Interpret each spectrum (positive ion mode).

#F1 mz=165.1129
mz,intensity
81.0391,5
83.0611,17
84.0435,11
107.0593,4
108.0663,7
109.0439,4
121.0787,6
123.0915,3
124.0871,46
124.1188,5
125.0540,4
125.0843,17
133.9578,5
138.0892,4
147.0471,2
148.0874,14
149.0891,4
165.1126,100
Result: The ion is C8H13N4+. Eluted at 597 s.
Annotated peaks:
83.0611 C4H7N2+ (C4H6N2 lost)
107.0593 C6H7N2+ (C2H6N2 lost)
123.0915 C7H11N2+ (CH2N2 lost)
124.0871 C6H10N3+ (C2H3N lost)
148.0874 C8H10N3+ (NH3 lost)
165.1126 precursor

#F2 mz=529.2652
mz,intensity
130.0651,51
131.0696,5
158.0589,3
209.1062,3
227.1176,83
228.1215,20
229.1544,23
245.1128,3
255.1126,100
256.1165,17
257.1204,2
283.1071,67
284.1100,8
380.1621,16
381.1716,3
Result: The ion is C27H37N4O7+. Another ion of the same compound would help confirm this. Eluted at 179 s.
Annotated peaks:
130.0651 C9H8N+
227.1176 C14H15N2O+
229.1544 C11H21N2O3+
255.1126 C15H15N2O2+
283.1071 C16H15N2O3+

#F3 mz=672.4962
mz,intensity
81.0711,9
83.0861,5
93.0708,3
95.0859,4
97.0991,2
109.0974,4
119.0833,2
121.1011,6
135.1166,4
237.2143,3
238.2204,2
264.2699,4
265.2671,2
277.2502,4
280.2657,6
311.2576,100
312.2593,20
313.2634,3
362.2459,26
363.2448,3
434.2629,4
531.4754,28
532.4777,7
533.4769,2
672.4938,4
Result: [M+H]+ of PE O-32:3, C37H70NO7P. Eluted at 438 s.
Annotated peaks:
83.0861 C6H11+
121.1011 C9H13+
277.2502 C19H33O+
311.2576 C19H35O3+
531.4754 C35H63O3+ (C2H8NO4P lost)
672.4938 precursor

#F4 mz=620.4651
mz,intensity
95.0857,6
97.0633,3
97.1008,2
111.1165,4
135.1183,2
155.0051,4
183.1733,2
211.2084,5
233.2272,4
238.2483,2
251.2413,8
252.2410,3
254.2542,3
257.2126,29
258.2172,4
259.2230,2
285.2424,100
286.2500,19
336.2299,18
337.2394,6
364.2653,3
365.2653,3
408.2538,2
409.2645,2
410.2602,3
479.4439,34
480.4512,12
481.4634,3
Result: Ion C33H67NO7P+, likely [M+H]+ of C33H66NO7P; structure open. Class: Glycerophospholipids. Eluted at 405 s.
Annotated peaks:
95.0857 C7H11+
111.1165 C8H15+
257.2126 C18H27N+•
285.2424 C17H33O3+
479.4439 C31H59O3+ (C2H8NO4P lost)

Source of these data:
Source given for the study: Homo sapiens
Acquired on: maXis
Study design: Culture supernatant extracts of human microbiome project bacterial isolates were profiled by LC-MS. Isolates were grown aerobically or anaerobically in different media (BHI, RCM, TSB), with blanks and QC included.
Extract: SPE, 100% methanol elution
Method: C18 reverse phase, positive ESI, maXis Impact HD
Strain: Deinococcus grandis SK125
Material: culture supernatant
Medium: tryptic soy broth
Setting: anaerobic
Title: HMP cultures full set
